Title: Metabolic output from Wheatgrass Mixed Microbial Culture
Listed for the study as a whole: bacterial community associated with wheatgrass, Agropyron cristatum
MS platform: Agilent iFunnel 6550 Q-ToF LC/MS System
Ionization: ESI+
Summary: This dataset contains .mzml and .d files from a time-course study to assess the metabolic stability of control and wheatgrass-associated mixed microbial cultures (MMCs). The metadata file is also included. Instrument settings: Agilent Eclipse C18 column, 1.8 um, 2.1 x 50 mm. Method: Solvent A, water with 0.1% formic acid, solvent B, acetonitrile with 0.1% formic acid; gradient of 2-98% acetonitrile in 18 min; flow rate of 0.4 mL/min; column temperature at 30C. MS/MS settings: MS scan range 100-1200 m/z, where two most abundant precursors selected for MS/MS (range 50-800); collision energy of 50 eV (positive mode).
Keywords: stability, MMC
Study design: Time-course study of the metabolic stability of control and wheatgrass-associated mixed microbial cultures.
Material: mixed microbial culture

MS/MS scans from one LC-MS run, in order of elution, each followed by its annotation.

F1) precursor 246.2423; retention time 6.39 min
strong (>30%): 57.070 [C4H9+] 70.065 [C4H8N+]
medium (5-30%): 55.054 [C4H7+] 58.064 71.068 88.076 [C4H10NO+]
weak (<5%): 53.038 [C4H5+]
What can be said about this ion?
C14H32NO2+; most likely C14H31NO2 as [M+H]+. No structure assigned. Confidence 0.98.
Structure candidates for C14H31NO2 [M+H]+, most likely first: 2-[decyl(2-hydroxyethyl)amino]ethanol, CCCCCCCCCCN(CCO)CCO (0.20); none of these (0.80)

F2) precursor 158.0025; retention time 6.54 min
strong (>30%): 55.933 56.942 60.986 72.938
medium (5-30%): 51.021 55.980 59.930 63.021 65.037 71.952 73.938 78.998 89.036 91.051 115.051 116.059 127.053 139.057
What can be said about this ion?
No confident match or formula.

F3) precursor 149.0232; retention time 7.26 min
strong (>30%): 65.039 [C5H5+ (loss of C3O3)]
medium (5-30%): 50.015 [C4H2+•] 51.023 [C4H3+ (loss of C4H2O3)] 53.002 [C3HO+ (loss of C5H4O2)] 62.016 63.023 [C5H3+ (loss of C3H2O3)] 66.042 74.015 75.022
weak (<5%): 55.933 64.030
Which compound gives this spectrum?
Composition C8H5O3+; not identified further. Confidence 1.00.

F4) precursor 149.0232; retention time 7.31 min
strong (>30%): 65.039 [C5H5+ (loss of C3O3)]
medium (5-30%): 50.015 51.023 [C4H3+ (loss of C4H2O3)] 53.002 [C3HO+ (loss of C5H4O2)] 55.934 62.982 63.022 [C5H3+ (loss of C3H2O3)] 64.031 74.015 104.048
weak (<5%): 58.037 92.024
Annotation?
Composition C8H5O3+; not identified further. Confidence 1.00.

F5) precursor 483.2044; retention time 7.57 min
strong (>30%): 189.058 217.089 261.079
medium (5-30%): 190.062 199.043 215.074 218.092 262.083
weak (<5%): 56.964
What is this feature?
Unknown.

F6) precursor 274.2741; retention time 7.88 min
strong (>30%): 57.069 [C4H9+] 70.065 [C4H8N+]
medium (5-30%): 55.054 [C4H7+] 88.076 [C4H10NO+]
weak (<5%): 56.049 [C3H6N+] 68.050 [C4H6N+] 71.068
What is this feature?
Composition C16H36NO2+; not identified further. Confidence 0.99.
Structure candidates, most likely first: Lauryldiethanolamine, CCCCCCCCCCCCN(CCO)CCO as [M+H]+ (0.33); 2-[2-ethyldecyl(2-hydroxyethyl)amino]ethanol, CCCCCCCCC(CC)CN(CCO)CCO as [M+H]+ (0.05); Palmitic acid, CCCCCCCCCCCCCCCC(=O)O as [M+NH4]+ (0.04); none of these (0.58)

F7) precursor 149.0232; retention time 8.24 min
strong (>30%): 65.039 [C5H5+ (loss of C3O3)]
medium (5-30%): 50.014 51.023 [C4H3+ (loss of C4H2O3)] 53.001 [C3HO+ (loss of C5H4O2)] 62.983 63.022 [C5H3+ (loss of C3H2O3)] 66.042 74.014 75.023 77.039 [C6H5+ (loss of C2O3)]
weak (<5%): 60.987 121.049
Identity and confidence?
Composition C8H5O3+; not identified further. Confidence 1.00.

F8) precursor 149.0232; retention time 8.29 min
strong (>30%): 65.039 [C5H5+ (loss of C3O3)]
medium (5-30%): 50.015 [C4H2+•] 51.023 [C4H3+ (loss of C4H2O3)] 53.002 [C3HO+ (loss of C5H4O2)] 63.023 [C5H3+ (loss of C3H2O3)] 66.042 74.015 75.023
Best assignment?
Composition C8H5O3+; not identified further. Confidence 1.00.

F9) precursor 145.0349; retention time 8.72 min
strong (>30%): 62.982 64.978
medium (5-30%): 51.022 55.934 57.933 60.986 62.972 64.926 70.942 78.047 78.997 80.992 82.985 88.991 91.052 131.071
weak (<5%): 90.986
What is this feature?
Unassigned.

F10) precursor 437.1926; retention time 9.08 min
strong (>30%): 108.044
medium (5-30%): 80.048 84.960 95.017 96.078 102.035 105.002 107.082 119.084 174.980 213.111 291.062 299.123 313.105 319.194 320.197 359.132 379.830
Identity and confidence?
No confident match or formula.

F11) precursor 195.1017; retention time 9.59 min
strong (>30%): 51.023 [C4H3+] 65.039 [C5H5+] 77.039 [C6H5+]
medium (5-30%): 67.054 [C5H7+] 78.043 93.034 [C6H5O+] 95.049 [C6H7O+]
weak (<5%): 105.045 121.029 [C7H5O2+ (loss of C4H10O)]
Which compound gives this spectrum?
C11H15O3+; most likely C11H14O3 as [M+H]+. No structure assigned. Class: Benzene and substituted derivatives. Confidence 0.99.
Structure candidates for C11H14O3 [M+H]+, most likely first: Butyl paraben, CCCCOC(=O)c1ccc(O)cc1 (0.37); Ethyl 4-ethoxybenzoate, CCOC(=O)c1ccc(OCC)cc1 (0.18); 4-Butoxybenzoic acid, CCCCOc1ccc(C(=O)O)cc1 (0.09); none of these (0.36)

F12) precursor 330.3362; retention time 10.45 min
strong (>30%): 57.069 [C4H9+] 70.065 88.075
medium (5-30%): 55.054 [C4H7+] 58.065 58.072 68.049 71.086 [C5H11+] 102.092 106.086
Identity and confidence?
Composition C20H44NO2+; not identified further. Confidence 0.97.

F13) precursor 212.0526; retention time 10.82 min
strong (>30%): 65.039 [C5H5+] 109.010 [C6H5S+]
medium (5-30%): 66.042 68.979 [C3HS+]
weak (<5%): 77.039 [C6H5+]
What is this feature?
Composition C13H10NS+; not identified further. Confidence 0.98.

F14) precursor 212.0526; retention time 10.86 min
strong (>30%): 65.039 [C5H5+] 109.011 [C6H5S+]
medium (5-30%): 66.042 68.979 [C3HS+] 77.038 [C6H5+] 108.002
What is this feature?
Composition C13H10NS+; not identified further. Class: Benzothiazoles. Confidence 0.98.

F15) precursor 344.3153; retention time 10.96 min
strong (>30%): 56.049 [C3H6N+] 57.069 [C4H9+] 74.060 [C3H8NO+] 88.075 [C4H10NO+]
medium (5-30%): 55.053 [C4H7+] 58.065 [C3H8N+] 69.070 [C5H9+] 70.065 [C4H8N+] 71.085 [C5H11+] 75.062 79.018 [C5H3O+] 81.069 [C6H9+] 89.080 102.090 [C5H12NO+] 102.128 [C6H16N+] 119.084 158.101
weak (<5%): 179.086
Identity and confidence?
C20H42NO3+; most likely C20H41NO3 as [M+H]+. No structure assigned. Confidence 0.92.
Structure candidates for C20H41NO3 [M+H]+, most likely first: CCCCCCCCCCCCCCCCNC(C(=O)O)C(C)O (0.15); CCCCCCCCCCCCCCCCCNC(CO)C(=O)O (0.05); 2-[hexadecyl(2-hydroxyethyl)amino]acetic acid, CCCCCCCCCCCCCCCCN(CCO)CC(=O)O (0.04); N,N-bis(2-hydroxyethyl)hexadecanamide, CCCCCCCCCCCCCCCC(=O)N(CCO)CCO (0.04); none of these (0.72)

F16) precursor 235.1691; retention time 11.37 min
strong (>30%): 57.070 [C4H9+]
medium (5-30%): 55.054 [C4H7+] 56.965 65.039 [C5H5+] 67.053 [C5H7+] 77.038 [C6H5+] 79.054 [C6H7+] 91.055 [C7H7+] 107.049 [C7H7O+] 152.062
weak (<5%): 51.023 [C4H3+] 58.073 72.937 105.069 [C8H9+] 165.070
What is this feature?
C15H23O2+; most likely C15H22O2 as [M+H]+. No structure assigned. Confidence 0.91.
Structure candidates for C15H22O2 [M+H]+, most likely first: 3,5-Ditert-butyl-4-hydroxybenzaldehyde, CC(C)(C)c1cc(C=O)cc(C(C)(C)C)c1O (0.25); 3,5-Di-tert-butylsalicylaldehyde, CC(C)(C)c1cc(C=O)c(O)c(C(C)(C)C)c1 (0.17); none of these (0.58)

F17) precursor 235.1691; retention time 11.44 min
strong (>30%): 55.054 [C4H7+] 56.964 57.069 [C4H9+] 67.054 [C5H7+] 77.038 [C6H5+] 91.053 [C7H7+]
medium (5-30%): 55.933 65.039 [C5H5+] 70.978 71.979 79.054 [C6H7+] 81.069 [C6H9+] 84.960 97.968 105.035 110.974 165.068 188.857
What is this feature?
Composition C15H23O2+; not identified further. Confidence 1.00.

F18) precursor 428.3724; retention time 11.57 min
strong (>30%): 55.054 [C4H7+] 69.070 [C5H9+]
medium (5-30%): 57.069 [C4H9+] 67.054 [C5H7+] 73.027 [C3H5O2+] 81.070 [C6H9+] 83.086 [C6H11+] 93.069 95.085 [C7H11+]
weak (<5%): 64.977 79.054 [C6H7+] 97.065 [C6H9O+] 309.278 [C20H37O2+]
What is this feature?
Composition C25H50NO4+; not identified further. Confidence 0.96.

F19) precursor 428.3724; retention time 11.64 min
strong (>30%): 55.054 [C4H7+] 69.070 [C5H9+]
medium (5-30%): 55.018 [C3H3O+] 56.057 57.069 [C4H9+] 67.054 [C5H7+] 71.085 [C5H11+] 73.028 [C3H5O2+] 79.054 [C6H7+] 81.070 [C6H9+] 83.085 [C6H11+] 95.085 [C7H11+] 99.045 109.100 [C8H13+] 223.138 225.152
weak (<5%): 93.070 [C7H9+] 97.101 [C7H13+]
Which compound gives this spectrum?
Composition C25H50NO4+; not identified further. Confidence 0.96.

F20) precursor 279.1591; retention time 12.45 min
strong (>30%): 65.039 [C5H5+] 93.034 [C6H5O+] 121.029 [C7H5O2+]
medium (5-30%): 66.042 149.023 [C8H5O3+]
weak (<5%): 57.069 [C4H9+]
What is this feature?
C16H23O4+; most likely C16H22O4 as [M+H]+. No structure assigned. Class: Benzene and substituted derivatives. Confidence 0.99.
Structure candidates for C16H22O4 [M+H]+, most likely first: Dibutyl phthalate, CCCCOC(=O)c1ccccc1C(=O)OCCCC (0.30); Diisobutyl phthalate, CC(C)COC(=O)c1ccccc1C(=O)OCC(C)C (0.10); Octyl hydrogen phthalate, CCCCCCCCOC(=O)c1ccccc1C(=O)O (0.08); Butyl isobutyl phthalate, CCCCOC(=O)c1ccccc1C(=O)OCC(C)C (0.03); none of these (0.49)

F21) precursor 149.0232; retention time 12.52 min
strong (>30%): 65.038 [C5H5+ (loss of C3O3)]
medium (5-30%): 50.015 51.022 [C4H3+ (loss of C4H2O3)] 53.001 [C3HO+ (loss of C5H4O2)] 63.022 [C5H3+ (loss of C3H2O3)] 66.042 74.015
weak (<5%): 75.022
Annotation?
Composition C8H5O3+; not identified further. Confidence 1.00.

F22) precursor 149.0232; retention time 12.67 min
strong (>30%): 65.039 [C5H5+ (loss of C3O3)]
medium (5-30%): 50.014 51.023 [C4H3+ (loss of C4H2O3)] 53.001 [C3HO+ (loss of C5H4O2)] 55.934 63.022 74.015 77.038 [C6H5+ (loss of C2O3)] 106.063
Which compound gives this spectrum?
Composition C8H5O3+; not identified further. Confidence 1.00.

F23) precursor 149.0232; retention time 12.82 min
strong (>30%): 51.023 [C4H3+ (loss of C4H2O3)] 53.002 [C3HO+ (loss of C5H4O2)] 65.039 [C5H5+ (loss of C3O3)] 74.016
medium (5-30%): 50.016 [C4H2+•] 62.983 63.022 [C5H3+ (loss of C3H2O3)] 64.027 66.042 72.937 73.007 77.038 [C6H5+ (loss of C2O3)] 81.959 91.052 96.051 107.067 108.078
weak (<5%): 55.053
Identity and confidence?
Composition C8H5O3+; not identified further. Confidence 1.00.

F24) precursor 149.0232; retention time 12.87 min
strong (>30%): 51.022 [C4H3+ (loss of C4H2O3)] 53.002 [C3HO+ (loss of C5H4O2)] 56.964 65.039 [C5H5+ (loss of C3O3)]
medium (5-30%): 50.015 [C4H2+•] 51.010 55.017 57.933 59.930 63.023 [C5H3+ (loss of C3H2O3)] 66.041 67.018 [C4H3O+ (loss of C4H2O2)] 74.013 77.038 [C6H5+ (loss of C2O3)] 79.054 81.013 108.903
weak (<5%): 90.986
Annotation?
Composition C8H5O3+; not identified further. Confidence 1.00.

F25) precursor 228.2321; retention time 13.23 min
strong (>30%): 57.069 [C4H9+] 60.044 [C2H6NO+] 80.049
medium (5-30%): 51.022 53.039 [C4H5+] 55.054 [C4H7+] 56.964 66.045 77.039 91.054 93.057 103.054 108.044 112.901 128.063 129.069 130.073 139.052
Best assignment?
Composition C14H30NO+; not identified further. Confidence 0.96.
Structure candidates for C14H29NO [M+H]+, most likely first: N-dodecylacetamide, CCCCCCCCCCCCNC(C)=O (0.05); CC(=O)NCCCCCCCCCC(C)C (in silico) (0.05); none of these (0.90)

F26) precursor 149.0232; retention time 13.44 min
strong (>30%): 51.023 [C4H3+ (loss of C4H2O3)] 57.935 65.038 [C5H5+ (loss of C3O3)] 77.038 [C6H5+ (loss of C2O3)]
medium (5-30%): 52.026 53.001 61.009 63.022 [C5H3+ (loss of C3H2O3)] 64.029 66.032 67.028 68.949 75.022 76.968 83.937 93.055 97.005 107.074
Which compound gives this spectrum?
Composition C8H5O3+; not identified further. Confidence 0.98.

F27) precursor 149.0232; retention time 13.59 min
strong (>30%): 51.022 [C4H3+ (loss of C4H2O3)] 57.935 65.039 [C5H5+ (loss of C3O3)] 77.038 [C6H5+ (loss of C2O3)]
medium (5-30%): 51.940 53.002 [C3HO+ (loss of C5H4O2)] 56.965 67.039 77.942
weak (<5%): 67.030 93.057
Which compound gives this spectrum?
Composition C8H5O3+; not identified further. Confidence 1.00.

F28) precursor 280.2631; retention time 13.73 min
strong (>30%): 55.054 [C4H7+]
medium (5-30%): 55.018 [C3H3O+] 56.058 57.069 [C4H9+] 67.054 [C5H7+] 69.070 [C5H9+] 77.038 [C6H5+] 79.054 [C6H7+] 81.070 [C6H9+] 91.053 [C7H7+] 95.085 [C7H11+]
weak (<5%): 56.964 65.038 [C5H5+] 105.069 [C8H9+]
Annotation?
Composition C18H34NO+; not identified further. Confidence 1.00.

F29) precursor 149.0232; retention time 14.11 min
strong (>30%): 53.003 [C3HO+ (loss of C5H4O2)] 57.934 63.024 [C5H3+ (loss of C3H2O3)] 65.039 [C5H5+ (loss of C3O3)] 77.036
medium (5-30%): 51.022 [C4H3+ (loss of C4H2O3)] 55.934 62.015 64.030 [C5H4+•] 67.028 68.056 75.022 76.023 92.038 93.034 [C6H5O+ (loss of C2O2)] 93.055 95.050
weak (<5%): 66.041
Identity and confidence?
Composition C8H5O3+; not identified further. Confidence 0.99.
